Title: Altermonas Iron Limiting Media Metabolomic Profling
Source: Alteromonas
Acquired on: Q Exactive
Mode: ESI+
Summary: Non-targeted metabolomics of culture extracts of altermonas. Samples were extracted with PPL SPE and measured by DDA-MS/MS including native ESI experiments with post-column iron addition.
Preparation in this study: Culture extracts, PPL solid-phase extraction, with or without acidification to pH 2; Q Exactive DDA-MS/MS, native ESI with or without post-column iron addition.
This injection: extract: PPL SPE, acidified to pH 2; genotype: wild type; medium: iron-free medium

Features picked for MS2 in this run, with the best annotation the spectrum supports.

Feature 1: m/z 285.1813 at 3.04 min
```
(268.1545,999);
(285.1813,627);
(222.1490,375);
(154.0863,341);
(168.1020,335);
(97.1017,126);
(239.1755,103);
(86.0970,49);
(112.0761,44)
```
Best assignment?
C14H25N2O4+; most likely C14H24N2O4 as [M+H]+. No structure assigned. Likely class: Carboxylic acids and derivatives. Confidence 0.76.
Peak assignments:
285.1813 precursor
268.1545 C14H22NO4+
239.1755 C13H23N2O2+
222.1490 C13H20NO2+
168.1020 C9H14NO2+
154.0863 C8H12NO2+
112.0761 C6H10NO+
97.1017 C7H13+
86.0970 C5H12N+

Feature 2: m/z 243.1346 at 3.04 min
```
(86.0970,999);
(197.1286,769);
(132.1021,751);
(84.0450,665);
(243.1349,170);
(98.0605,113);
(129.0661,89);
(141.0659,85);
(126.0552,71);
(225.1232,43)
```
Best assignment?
C11H19N2O4+; most likely C11H18N2O4 as [M+H]+. No structure assigned. Likely class: Carboxylic acids and derivatives. Confidence 0.83.
Candidates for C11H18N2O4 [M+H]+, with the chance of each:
3-(5-butan-2-yl-3,6-dioxopiperazin-2-yl)propanoic acid, CCC(C)C1NC(=O)C(CCC(=O)O)NC1=O 0.07
PyroglutamylIsoleucine, CCC(C)C(NC(=O)C1CCC(=O)N1)C(=O)O 0.06
Pyroglutamylleucine, CC(C)CC(NC(=O)C1CCC(=O)N1)C(=O)O 0.05
other 0.82
Peak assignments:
243.1349 precursor
225.1232 C11H17N2O3+
197.1286 C10H17N2O2+
141.0659 C6H9N2O2+
132.1021 C6H14NO2+
129.0661 C5H9N2O2+
126.0552 C6H8NO2+
98.0605 C5H8NO+
86.0970 C5H12N+
84.0450 C4H6NO+

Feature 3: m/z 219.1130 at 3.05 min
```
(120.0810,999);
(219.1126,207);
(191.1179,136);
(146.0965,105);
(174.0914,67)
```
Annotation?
Ion formula C12H15N2O2+; adduct and structure open. Likely class: Carboxylic acids and derivatives. Confidence 1.00.
Candidates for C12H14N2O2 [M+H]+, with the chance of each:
Cyclo(L-Phe-Ala), CC1NC(=O)C(Cc2ccccc2)NC1=O 0.28
other 0.72
Peak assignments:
219.1126 precursor
191.1179 C11H15N2O+
174.0914 C11H12NO+
146.0965 C10H12N+
120.0810 C8H10N+

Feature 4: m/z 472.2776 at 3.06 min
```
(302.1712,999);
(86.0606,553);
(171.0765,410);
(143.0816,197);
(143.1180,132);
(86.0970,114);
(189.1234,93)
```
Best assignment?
C21H38N5O7+; most likely C21H37N5O7 as [M+H]+. No structure assigned. Likely class: Carboxylic acids and derivatives. Confidence 0.97.
Peak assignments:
302.1712 C13H24N3O5+
189.1234 C8H17N2O3+
171.0765 C7H11N2O3+
143.1180 C7H15N2O+
143.0816 C6H11N2O2+
86.0970 C5H12N+
86.0606 C4H8NO+

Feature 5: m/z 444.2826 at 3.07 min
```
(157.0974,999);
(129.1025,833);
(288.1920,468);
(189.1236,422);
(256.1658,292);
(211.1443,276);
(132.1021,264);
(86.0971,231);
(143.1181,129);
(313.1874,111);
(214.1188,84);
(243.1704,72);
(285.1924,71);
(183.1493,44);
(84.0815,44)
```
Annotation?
C20H38N5O6+; most likely C20H37N5O6 as [M+H]+. No structure assigned. Likely class: Polypeptides. Confidence 0.99.
Peak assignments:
313.1874 C14H25N4O4+
288.1920 C13H26N3O4+
285.1924 C13H25N4O3+
256.1658 C12H22N3O3+
243.1704 C12H23N2O3+
214.1188 C9H16N3O3+
211.1443 C11H19N2O2+
189.1236 C8H17N2O3+
183.1493 C10H19N2O+
157.0974 C7H13N2O2+
143.1181 C7H15N2O+
132.1021 C6H14NO2+
129.1025 C6H13N2O+
86.0971 C5H12N+
84.0815 C5H10N+

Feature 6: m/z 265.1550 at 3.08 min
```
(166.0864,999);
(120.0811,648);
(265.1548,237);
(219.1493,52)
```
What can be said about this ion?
Ion formula C14H21N2O3+; adduct and structure open. Confidence 1.00.
Peak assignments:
265.1548 precursor
219.1493 C13H19N2O+
166.0864 C9H12NO2+
120.0811 C8H10N+

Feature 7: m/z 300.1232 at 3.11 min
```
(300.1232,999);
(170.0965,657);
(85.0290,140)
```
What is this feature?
Ion formula C17H18NO4+; adduct and structure open. Confidence 0.99.
Candidates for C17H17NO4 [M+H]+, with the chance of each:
2-(N-phenylanilino)pentanedioic acid, O=C(O)CCC(C(=O)O)N(c1ccccc1)c1ccccc1 0.10
other 0.90
Peak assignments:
300.1232 precursor
170.0965 C12H12N+
85.0290 C4H5O2+

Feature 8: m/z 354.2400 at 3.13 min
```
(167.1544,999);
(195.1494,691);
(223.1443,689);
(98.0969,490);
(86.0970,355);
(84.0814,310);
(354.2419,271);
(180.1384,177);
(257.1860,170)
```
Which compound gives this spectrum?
C18H32N3O4+; most likely C18H31N3O4 as [M+H]+. No structure assigned. Likely class: Carboxylic acids and derivatives. Confidence 0.91.
Peak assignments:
354.2419 precursor
257.1860 C13H25N2O3+
223.1443 C12H19N2O2+
195.1494 C11H19N2O+
180.1384 C11H18NO+
167.1544 C10H19N2+
98.0969 C6H12N+
86.0970 C5H12N+
84.0814 C5H10N+

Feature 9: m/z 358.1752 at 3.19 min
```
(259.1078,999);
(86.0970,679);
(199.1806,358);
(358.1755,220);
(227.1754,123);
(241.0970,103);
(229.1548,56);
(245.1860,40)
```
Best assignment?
Unknown.

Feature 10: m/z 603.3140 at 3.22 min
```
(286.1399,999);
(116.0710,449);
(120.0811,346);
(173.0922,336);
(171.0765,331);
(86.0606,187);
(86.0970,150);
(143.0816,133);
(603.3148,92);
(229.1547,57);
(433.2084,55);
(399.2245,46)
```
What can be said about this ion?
C29H43N6O8+; most likely C29H42N6O8 as [M+H]+. No structure assigned. Confidence 0.98.
Peak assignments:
603.3148 precursor
433.2084 C21H29N4O6+
399.2245 C18H31N4O6+
286.1399 C12H20N3O5+
229.1547 C11H21N2O3+
173.0922 C7H13N2O3+
171.0765 C7H11N2O3+
143.0816 C6H11N2O2+
120.0811 C8H10N+
116.0710 C5H10NO2+
86.0970 C5H12N+
86.0606 C4H8NO+

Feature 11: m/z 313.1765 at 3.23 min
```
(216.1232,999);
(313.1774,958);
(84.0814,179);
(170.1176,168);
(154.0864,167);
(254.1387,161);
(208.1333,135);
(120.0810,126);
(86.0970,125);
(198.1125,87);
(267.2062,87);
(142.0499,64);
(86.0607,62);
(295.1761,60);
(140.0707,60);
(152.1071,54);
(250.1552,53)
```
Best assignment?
Ion C15H25N2O5+; neutral C15H24N2O5, RDBE 5; structure open.
Peak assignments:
313.1774 precursor
254.1387 C13H20NO4+
216.1232 C10H18NO4+
208.1333 C12H18NO2+
198.1125 C10H16NO3+
170.1176 C9H16NO2+
154.0864 C8H12NO2+
152.1071 C9H14NO+
142.0499 C6H8NO3+
140.0707 C7H10NO2+
120.0810 C8H10N+
86.0970 C5H12N+
86.0607 C4H8NO+
84.0814 C5H10N+

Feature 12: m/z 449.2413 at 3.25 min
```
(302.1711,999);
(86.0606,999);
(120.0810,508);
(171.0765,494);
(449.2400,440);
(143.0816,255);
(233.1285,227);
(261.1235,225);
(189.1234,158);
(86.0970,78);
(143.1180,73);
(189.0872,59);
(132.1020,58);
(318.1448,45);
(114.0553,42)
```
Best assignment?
C22H33N4O6+; most likely C22H32N4O6 as [M+H]+. No structure assigned. Confidence 1.00.
Peak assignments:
449.2400 precursor
318.1448 C16H20N3O4+
302.1711 C13H24N3O5+
261.1235 C14H17N2O3+
233.1285 C13H17N2O2+
189.1234 C8H17N2O3+
189.0872 C7H13N2O4+
171.0765 C7H11N2O3+
143.1180 C7H15N2O+
143.0816 C6H11N2O2+
132.1020 C6H14NO2+
120.0810 C8H10N+
114.0553 C5H8NO2+
86.0970 C5H12N+
86.0606 C4H8NO+

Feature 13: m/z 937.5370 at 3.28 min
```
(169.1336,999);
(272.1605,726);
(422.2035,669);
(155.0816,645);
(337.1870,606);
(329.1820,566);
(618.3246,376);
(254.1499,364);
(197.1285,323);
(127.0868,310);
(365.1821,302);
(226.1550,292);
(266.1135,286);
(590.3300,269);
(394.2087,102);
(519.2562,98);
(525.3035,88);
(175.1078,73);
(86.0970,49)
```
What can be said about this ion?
No annotation.

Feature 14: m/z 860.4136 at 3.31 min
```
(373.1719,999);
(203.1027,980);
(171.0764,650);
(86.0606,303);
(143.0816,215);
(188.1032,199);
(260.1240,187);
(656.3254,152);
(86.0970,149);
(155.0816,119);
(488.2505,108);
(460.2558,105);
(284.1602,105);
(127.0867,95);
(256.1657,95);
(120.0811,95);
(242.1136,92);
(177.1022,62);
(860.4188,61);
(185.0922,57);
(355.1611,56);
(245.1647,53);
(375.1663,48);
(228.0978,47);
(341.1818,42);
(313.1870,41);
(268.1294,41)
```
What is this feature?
C39H58N9O13+; most likely C39H57N9O13 as [M+H]+. No structure assigned. Confidence 0.93.
Peak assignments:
860.4188 precursor
284.1602 C13H22N3O4+
268.1294 C12H18N3O4+
260.1240 C10H18N3O5+
256.1657 C12H22N3O3+
245.1647 C15H21N2O+
242.1136 C10H16N3O4+
228.0978 C9H14N3O4+
203.1027 C8H15N2O4+
188.1032 C7H14N3O3+
185.0922 C8H13N2O3+
177.1022 C10H13N2O+
171.0764 C7H11N2O3+
155.0816 C7H11N2O2+
143.0816 C6H11N2O2+
127.0867 C6H11N2O+
120.0811 C8H10N+
86.0970 C5H12N+
86.0606 C4H8NO+

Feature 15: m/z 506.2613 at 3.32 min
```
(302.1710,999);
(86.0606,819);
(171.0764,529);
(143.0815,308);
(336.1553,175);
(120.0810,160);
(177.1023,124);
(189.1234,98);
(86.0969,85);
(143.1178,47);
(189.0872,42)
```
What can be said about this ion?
C24H36N5O7+; most likely C24H35N5O7 as [M+H]+. No structure assigned. Likely class: Carboxylic acids and derivatives. Confidence 0.99.
Candidates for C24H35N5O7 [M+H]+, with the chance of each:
CC(C)CC(NC(=O)CN)C(=O)N1CC(O)CC1C(=O)NCC(=O)NC(Cc1ccccc1)C(=O)O (in silico) 0.07
CCC(C)C(NC(=O)CN)C(=O)N1CC(O)CC1C(=O)NCC(=O)NC(Cc1ccccc1)C(=O)O (in silico) 0.03
other 0.90
Peak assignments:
336.1553 C16H22N3O5+
302.1710 C13H24N3O5+
189.1234 C8H17N2O3+
189.0872 C7H13N2O4+
177.1023 C10H13N2O+
171.0764 C7H11N2O3+
143.1178 C7H15N2O+
143.0815 C6H11N2O2+
120.0810 C8H10N+
86.0969 C5H12N+
86.0606 C4H8NO+

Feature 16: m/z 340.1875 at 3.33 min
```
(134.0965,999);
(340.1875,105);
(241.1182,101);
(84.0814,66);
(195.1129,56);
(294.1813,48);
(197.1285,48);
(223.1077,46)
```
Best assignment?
Best formula C16H25N3O5 as [M+H]+; not identified further.
Peak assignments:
340.1875 precursor
294.1813 C15H24N3O3+
241.1182 C11H17N2O4+
223.1077 C11H15N2O3+
197.1285 C10H17N2O2+
195.1129 C10H15N2O2+
134.0965 C9H12N+
84.0814 C5H10N+

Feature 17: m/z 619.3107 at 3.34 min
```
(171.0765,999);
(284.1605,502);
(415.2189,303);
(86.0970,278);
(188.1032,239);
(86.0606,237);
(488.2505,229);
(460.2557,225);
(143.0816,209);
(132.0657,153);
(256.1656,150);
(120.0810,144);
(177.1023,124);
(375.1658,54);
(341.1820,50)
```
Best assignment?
C29H43N6O9+; most likely C29H42N6O9 as [M+H]+. No structure assigned. Confidence 1.00.
Candidates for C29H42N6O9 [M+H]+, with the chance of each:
CC(C)CC(NC(=O)CNC(=O)C1CC(O)CN1C(=O)C(Cc1ccccc1)NC(=O)CN)C(=O)N1CC(O)CC1C(=O)O (in silico) 0.12
CCC(C)C(NC(=O)CNC(=O)C1CC(O)CN1C(=O)C(Cc1ccccc1)NC(=O)CN)C(=O)N1CC(O)CC1C(=O)O (in silico) 0.03
other 0.85
Peak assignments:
488.2505 C24H34N5O6+
415.2189 C18H31N4O7+
284.1605 C13H22N3O4+
256.1656 C12H22N3O3+
188.1032 C7H14N3O3+
177.1023 C10H13N2O+
171.0765 C7H11N2O3+
143.0816 C6H11N2O2+
132.0657 C5H10NO3+
120.0810 C8H10N+
86.0970 C5H12N+
86.0606 C4H8NO+

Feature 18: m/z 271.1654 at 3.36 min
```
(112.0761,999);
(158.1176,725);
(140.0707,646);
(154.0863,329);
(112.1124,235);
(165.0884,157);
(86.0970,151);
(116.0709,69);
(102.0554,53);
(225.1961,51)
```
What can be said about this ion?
Ion formula C13H23N2O4+; adduct and structure open. Confidence 1.00.
Peak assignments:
158.1176 C8H16NO2+
154.0863 C8H12NO2+
140.0707 C7H10NO2+
116.0709 C5H10NO2+
112.1124 C7H14N+
112.0761 C6H10NO+
102.0554 C4H8NO2+
86.0970 C5H12N+

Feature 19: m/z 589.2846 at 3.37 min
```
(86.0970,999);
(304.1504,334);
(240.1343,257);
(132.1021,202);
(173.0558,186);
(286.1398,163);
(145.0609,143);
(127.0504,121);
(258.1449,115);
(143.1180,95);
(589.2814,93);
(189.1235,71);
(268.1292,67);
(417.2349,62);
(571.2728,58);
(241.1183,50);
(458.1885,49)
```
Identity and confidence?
C24H41N6O11+; most likely C24H40N6O11 as [M+H]+. No structure assigned. Confidence 0.97.
Peak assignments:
589.2814 precursor
571.2728 C24H39N6O10+
458.1885 C18H28N5O9+
304.1504 C12H22N3O6+
286.1398 C12H20N3O5+
268.1292 C12H18N3O4+
258.1449 C11H20N3O4+
241.1183 C11H17N2O4+
240.1343 C11H18N3O3+
189.1235 C8H17N2O3+
173.0558 C6H9N2O4+
145.0609 C5H9N2O3+
143.1180 C7H15N2O+
132.1021 C6H14NO2+
127.0504 C5H7N2O2+
86.0970 C5H12N+

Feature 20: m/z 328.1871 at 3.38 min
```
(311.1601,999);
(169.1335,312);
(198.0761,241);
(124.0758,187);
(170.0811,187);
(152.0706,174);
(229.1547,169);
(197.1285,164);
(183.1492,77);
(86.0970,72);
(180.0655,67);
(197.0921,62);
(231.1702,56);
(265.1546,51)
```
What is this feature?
Ion formula C15H26N3O5+; adduct and structure open. Likely class: Carboxylic acids and derivatives. Confidence 0.99.
Peak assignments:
311.1601 C15H23N2O5+
265.1546 C14H21N2O3+
231.1702 C11H23N2O3+
229.1547 C11H21N2O3+
198.0761 C9H12NO4+
197.1285 C10H17N2O2+
197.0921 C9H13N2O3+
183.1492 C10H19N2O+
180.0655 C9H10NO3+
170.0811 C8H12NO3+
169.1335 C9H17N2O+
152.0706 C8H10NO2+
124.0758 C7H10NO+
86.0970 C5H12N+
